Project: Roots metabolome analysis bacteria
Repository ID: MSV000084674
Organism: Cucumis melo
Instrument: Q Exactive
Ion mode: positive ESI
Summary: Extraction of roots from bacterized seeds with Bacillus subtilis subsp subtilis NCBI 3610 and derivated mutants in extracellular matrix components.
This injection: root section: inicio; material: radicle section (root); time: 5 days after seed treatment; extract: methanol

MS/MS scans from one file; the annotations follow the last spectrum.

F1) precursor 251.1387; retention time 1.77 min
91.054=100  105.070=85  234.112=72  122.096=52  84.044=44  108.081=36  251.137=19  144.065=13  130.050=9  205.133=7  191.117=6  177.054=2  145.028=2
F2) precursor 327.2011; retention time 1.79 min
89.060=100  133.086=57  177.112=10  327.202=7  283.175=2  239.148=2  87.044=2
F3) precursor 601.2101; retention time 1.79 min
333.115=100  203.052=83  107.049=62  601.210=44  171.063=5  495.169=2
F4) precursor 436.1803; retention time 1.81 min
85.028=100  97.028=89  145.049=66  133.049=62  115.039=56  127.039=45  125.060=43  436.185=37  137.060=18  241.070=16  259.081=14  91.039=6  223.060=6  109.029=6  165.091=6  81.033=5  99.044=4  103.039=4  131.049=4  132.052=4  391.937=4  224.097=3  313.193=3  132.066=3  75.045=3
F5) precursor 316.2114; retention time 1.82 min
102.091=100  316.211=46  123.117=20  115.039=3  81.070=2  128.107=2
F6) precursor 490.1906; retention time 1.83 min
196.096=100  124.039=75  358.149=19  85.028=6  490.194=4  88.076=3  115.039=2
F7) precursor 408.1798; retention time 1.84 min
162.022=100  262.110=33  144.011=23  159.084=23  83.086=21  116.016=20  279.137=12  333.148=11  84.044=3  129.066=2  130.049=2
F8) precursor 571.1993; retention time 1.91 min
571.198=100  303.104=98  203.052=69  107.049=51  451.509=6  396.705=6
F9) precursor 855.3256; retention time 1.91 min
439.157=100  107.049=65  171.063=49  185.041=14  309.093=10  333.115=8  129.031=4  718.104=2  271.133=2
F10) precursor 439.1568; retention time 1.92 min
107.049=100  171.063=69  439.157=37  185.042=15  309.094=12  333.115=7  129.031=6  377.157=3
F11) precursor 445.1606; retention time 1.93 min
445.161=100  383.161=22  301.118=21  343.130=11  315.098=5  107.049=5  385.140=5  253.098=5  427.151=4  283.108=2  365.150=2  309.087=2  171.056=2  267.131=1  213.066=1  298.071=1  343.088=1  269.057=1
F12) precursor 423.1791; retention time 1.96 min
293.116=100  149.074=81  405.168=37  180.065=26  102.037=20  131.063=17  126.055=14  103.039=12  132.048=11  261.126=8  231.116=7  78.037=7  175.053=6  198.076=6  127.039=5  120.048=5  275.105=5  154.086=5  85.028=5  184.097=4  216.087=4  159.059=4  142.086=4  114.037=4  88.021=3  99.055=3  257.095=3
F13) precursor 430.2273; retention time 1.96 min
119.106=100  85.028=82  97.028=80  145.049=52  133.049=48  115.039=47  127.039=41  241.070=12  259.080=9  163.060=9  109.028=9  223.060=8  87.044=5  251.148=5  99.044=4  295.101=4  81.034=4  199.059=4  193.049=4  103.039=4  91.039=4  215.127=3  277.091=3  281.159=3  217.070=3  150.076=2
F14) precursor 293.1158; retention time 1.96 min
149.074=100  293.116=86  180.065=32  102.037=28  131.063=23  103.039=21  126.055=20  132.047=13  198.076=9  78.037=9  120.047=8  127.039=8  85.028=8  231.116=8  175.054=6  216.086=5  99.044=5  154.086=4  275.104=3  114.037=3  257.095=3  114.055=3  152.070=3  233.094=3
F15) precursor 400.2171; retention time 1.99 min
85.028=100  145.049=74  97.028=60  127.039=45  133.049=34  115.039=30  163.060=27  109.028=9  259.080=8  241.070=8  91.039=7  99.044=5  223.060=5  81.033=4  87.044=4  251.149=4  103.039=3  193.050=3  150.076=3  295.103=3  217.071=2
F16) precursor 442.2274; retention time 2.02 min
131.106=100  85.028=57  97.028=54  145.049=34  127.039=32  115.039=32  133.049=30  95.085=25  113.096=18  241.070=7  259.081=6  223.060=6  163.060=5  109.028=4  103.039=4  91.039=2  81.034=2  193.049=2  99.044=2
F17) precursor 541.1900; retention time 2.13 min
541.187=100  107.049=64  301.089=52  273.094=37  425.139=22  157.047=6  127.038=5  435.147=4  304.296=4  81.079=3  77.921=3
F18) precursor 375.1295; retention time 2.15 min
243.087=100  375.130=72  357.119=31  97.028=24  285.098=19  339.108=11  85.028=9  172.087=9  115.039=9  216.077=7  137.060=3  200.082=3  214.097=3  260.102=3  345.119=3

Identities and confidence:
F1 (251.1387): Likely formula C13H18N2O3 ([M+H]+, ion C13H19N2O3+). Class: Carboxylic acids and derivatives. Confidence 0.94.
Possible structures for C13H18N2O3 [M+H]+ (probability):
  2-amino-5-oxo-5-(2-phenylethylamino)pentanoic acid, NC(CCC(=O)NCCc1ccccc1)C(=O)O (in silico): 0.23
  something else: 0.77
Annotated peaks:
  84.044 C4H6NO+
  91.054 C7H7+
  105.070 C8H9+
  108.081 C7H10N+
  122.096 C8H12N+
  130.050 C5H8NO3+
  144.065 C6H10NO3+
  191.117 C11H15N2O+ (loss of C2H4O2)
  205.133 C12H17N2O+ (loss of CH2O2)
  234.112 C13H16NO3+ (loss of NH3)
  251.137 C13H19N2O3+ (precursor)
F2 (327.2011): Composition C14H31O8+; not identified further. Class: Organooxygen compounds. Confidence 1.00.
Annotated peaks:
  89.060 C4H9O2+
  133.086 C6H13O3+
  177.112 C8H17O4+
  327.202 C14H31O8+ (precursor)
F3 (601.2101): Likely formula C25H38O15 ([M+Na]+, ion C25H38NaO15+). Class: Organooxygen compounds. Confidence 0.99.
Possible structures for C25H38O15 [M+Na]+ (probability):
  CCC(C)(OC1OC(CO)C(O)C(O)C1O)C(O)C(=O)OCc1ccc(OC2OC(CO)C(O)C(O)C2O)cc1 (in silico): 0.11
  CCC(C)(O)C(OC1OC(CO)C(O)C(O)C1O)C(=O)OCc1ccc(OC2OC(CO)C(O)C(O)C2O)cc1 (in silico): 0.03
  something else: 0.86
Annotated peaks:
  107.049 C7H7O+
  171.063 C6H12NaO4+
  203.052 C6H12NaO6+
  333.115 C12H22NaO9+
  601.210 C25H38NaO15+ (precursor)
F4 (436.1803): Likely formula C18H26O11 ([M+NH4]+, ion C18H30NO11+).
Annotated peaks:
  81.033 C5H5O+
  85.028 C4H5O2+
  91.039 C3H7O3+
  97.028 C5H5O2+
  99.044 C5H7O2+
  103.039 C4H7O3+
  109.029 C6H5O2+
  115.039 C5H7O3+
  125.060 C7H9O2+
  127.039 C6H7O3+
  133.049 C5H9O4+
  137.060 C8H9O2+
  145.049 C6H9O4+
  165.091 C10H13O2+
  223.060 C11H11O5+
  241.070 C11H13O6+
  259.081 C11H15O7+
  436.185 C18H30NO11+ (precursor)
F5 (316.2114): Likely formula C16H29NO5 ([M+H]+, ion C16H30NO5+). Class: Fatty Acyls.
Possible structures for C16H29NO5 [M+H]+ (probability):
  COC(=O)CCC(=O)OCCN1C(C)(C)CC(O)CC1(C)C: 0.11
  CC1(C)CC(OC(=O)CCCC(=O)O)CC(C)(C)N1CCO (in silico): 0.03
  COC(=O)CCC(=O)OC1CC(C)(C)N(CCO)C(C)(C)C1 (in silico): 0.03
  something else: 0.83
Annotated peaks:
  102.091 C5H12NO+
  123.117 C9H15+
  316.211 C16H30NO5+ (precursor)
F6 (490.1906): Composition C21H32NO12+; not identified further. Class: Pyridines and derivatives.
Annotated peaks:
  85.028 C4H5O2+
  124.039 C6H6NO2+
  196.096 C10H14NO3+
  358.149 C16H24NO8+
  490.194 C21H32NO12+ (precursor)
F7 (408.1798): Likely formula C16H29N3O7S ([M+H]+, ion C16H30N3O7S+). Class: Carboxylic acids and derivatives. Confidence 1.00.
Possible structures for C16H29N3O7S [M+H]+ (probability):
  CCCC(CCO)SCC(NC(=O)CCC(N)C(=O)O)C(=O)NCC(=O)O: 0.30
  something else: 0.70
Annotated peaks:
  83.086 C6H11+
  116.016 C4H6NOS+
  144.011 C5H6NO2S+
  159.084 C8H15OS+
  162.022 C5H8NO3S+
  262.110 C11H20NO4S+
  279.137 C11H23N2O4S+
  333.148 C14H25N2O5S+ (loss of C2H5NO2)
F8 (571.1993): Composition C24H36NaO14+; not identified further.
Annotated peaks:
  107.049 C7H7O+
  203.052 C6H12NaO6+
  303.104 C11H20NaO8+
  571.198 C24H36NaO14+ (precursor)
F9 (855.3256): Composition C38H56NaO20+; not identified further. Class: Organooxygen compounds. Confidence 0.96.
Annotated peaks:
  107.049 C7H7O+
  129.031 C7H6NaO+
  171.063 C6H12NaO4+
  185.041 C6H10NaO5+
  309.093 C13H18NaO7+
  333.115 C12H22NaO9+
  439.157 C19H28NaO10+
F10 (439.1568): Composition C19H28NaO10+; not identified further. Class: Organooxygen compounds.
Annotated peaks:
  107.049 C7H7O+
  129.031 C7H6NaO+
  171.063 C6H12NaO4+
  185.042 C6H10NaO5+
  309.094 C13H18NaO7+
  333.115 C12H22NaO9+
  439.157 C19H28NaO10+ (precursor)
F11 (445.1606): Likely formula C17H30N2O8S ([M+Na]+, ion C17H30N2NaO8S+). This ion alone may not settle the call.
Annotated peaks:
  107.049 C7H7O+
  171.056 C5H12N2NaOS+
  253.098 C10H18N2NaO2S+
  267.131 C11H20N2NaO4+
  283.108 C11H20N2NaO3S+
  309.087 C12H18N2NaO4S+
  315.098 C11H20N2NaO5S+
  343.130 C13H24N2NaO5S+
  365.150 C16H26N2NaO4S+ (loss of CH4O4)
  383.161 C16H28N2NaO5S+ (loss of CH2O3)
  385.140 C15H26N2NaO6S+ (loss of C2H4O2)
  427.151 C17H28N2NaO7S+ (loss of H2O)
  445.161 C17H30N2NaO8S+ (precursor)
F12 (423.1791): Likely formula C17H30N2O8S ([M+H]+, ion C17H31N2O8S+).
Possible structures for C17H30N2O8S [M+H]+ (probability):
  CC(C)(CO)C(O)C(=O)NCCC(=O)NCCSC(=O)CC(O)CCC(=O)O: 0.11
  CC(O)(CC(=O)O)CC(=O)SCCNC(=O)CCNC(=O)C(O)C(C)(C)CO (in silico): 0.05
  something else: 0.84
Annotated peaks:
  78.037 C2H8NS+
  85.028 C4H5O2+
  102.037 C4H8NS+
  103.039 C4H7O3+
  120.048 C4H10NOS+
  126.055 C6H8NO2+
  127.039 C6H7O3+
  131.063 C5H11N2S+
  132.048 C5H10NOS+
  149.074 C5H13N2OS+
  154.086 C8H12NO2+
  180.065 C9H10NO3+
  184.097 C9H14NO3+
  198.076 C9H12NO4+
  231.116 C10H19N2O2S+
  261.126 C11H21N2O3S+
  275.105 C11H19N2O4S+
  293.116 C11H21N2O5S+
  405.168 C17H29N2O7S+ (loss of H2O)
F13 (430.2273): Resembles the [M+NH4]+ spectrum of 3-Hexenylvicianoside (CCC=CCCOC1OC(COC2OCC(O)C(O)C2O)C(O)C(O)C1O, m/z 412.2177); the precursor differs by +H2O. 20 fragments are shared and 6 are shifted. Ion formula C17H36NO11+. The formula is firmer than the structure.
Annotated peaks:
  85.028 C4H5O2+
  87.044 C4H7O2+
  91.039 C3H7O3+
  97.028 C5H5O2+
  99.044 C5H7O2+
  103.039 C4H7O3+
  109.028 C6H5O2+
  115.039 C5H7O3+
  119.106 C6H15O2+
  127.039 C6H7O3+
  133.049 C5H9O4+
  145.049 C6H9O4+
  150.076 C5H12NO4+
  163.060 C6H11O5+
  193.049 C10H9O4+
  199.059 C9H11O5+
  215.127 C11H19O4+
  217.070 C9H13O6+
  223.060 C11H11O5+
  251.148 C11H23O6+
  281.159 C12H25O7+
F14 (293.1158): Composition C11H21N2O5S+; not identified further.
Annotated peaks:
  78.037 C2H8NS+
  85.028 C4H5O2+
  99.044 C5H7O2+
  102.037 C4H8NS+
  103.039 C4H7O3+
  120.047 C4H10NOS+
  126.055 C6H8NO2+
  127.039 C6H7O3+
  131.063 C5H11N2S+
  132.047 C5H10NOS+
  149.074 C5H13N2OS+
  154.086 C8H12NO2+
  175.054 C6H11N2O2S+
  180.065 C9H10NO3+
  198.076 C9H12NO4+ (loss of C2H9NOS)
  216.086 C9H14NO5+ (loss of C2H7NS)
  231.116 C10H19N2O2S+ (loss of CH2O3)
  293.116 C11H21N2O5S+ (precursor)
F15 (400.2171): Likely formula C16H30O10 ([M+NH4]+, ion C16H34NO10+). Class: Fatty Acyls. Confidence 1.00.
Possible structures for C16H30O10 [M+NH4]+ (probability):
  CC(C)CCOC1OC(COC2OCC(O)C(O)C2O)C(O)C(O)C1O: 0.13
  CCCCCOC1OC(COC2OCC(O)C(O)C2O)C(O)C(O)C1O (in silico): 0.07
  something else: 0.80
Annotated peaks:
  85.028 C4H5O2+
  91.039 C3H7O3+
  97.028 C5H5O2+
  99.044 C5H7O2+
  109.028 C6H5O2+
  115.039 C5H7O3+
  127.039 C6H7O3+
  133.049 C5H9O4+
  145.049 C6H9O4+
  163.060 C6H11O5+
F16 (442.2274): Likely formula C18H32O11 ([M+NH4]+, ion C18H36NO11+). Class: Fatty Acyls.
Annotated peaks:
  85.028 C4H5O2+
  95.085 C7H11+
  97.028 C5H5O2+
  113.096 C7H13O+
  115.039 C5H7O3+
  127.039 C6H7O3+
  131.106 C7H15O2+
  133.049 C5H9O4+
  145.049 C6H9O4+
  163.060 C6H11O5+
  223.060 C11H11O5+
  241.070 C11H13O6+
F17 (541.1900): Likely formula C23H34O13 ([M+Na]+, ion C23H34NaO13+).
Annotated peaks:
  107.049 C7H7O+
  127.038 C6H7O3+
  157.047 C5H10NaO4+
  273.094 C10H18NaO7+
  301.089 C11H18NaO8+
  425.139 C18H26NaO10+
  435.147 C16H28NaO12+
  541.187 C23H34NaO13+ (precursor)
F18 (375.1295): Likely formula C17H18N4O6 ([M+H]+, ion C17H19N4O6+). Class: Pteridines and derivatives. Confidence 0.99.
Possible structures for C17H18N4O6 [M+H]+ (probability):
  Cc1cc2nc3c(=O)[nH]c(=O)nc-3n(CC(O)C(O)C(=O)CO)c2cc1C: 0.30
  Cc1cc2nc3c(=O)[nH]c(=O)nc-3n(CC3OC(O)C(O)C3O)c2cc1C: 0.12
  something else: 0.58
Annotated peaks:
  85.028 C4H5O2+
  97.028 C5H5O2+
  115.039 C5H7O3+
  172.087 C10H10N3+
  216.077 C11H10N3O2+
  243.087 C12H11N4O2+
  285.098 C14H13N4O3+ (loss of C3H6O3)
  339.108 C17H15N4O4+ (loss of 2 H2O)
  357.119 C17H17N4O5+ (loss of H2O)
  375.130 C17H19N4O6+ (precursor)
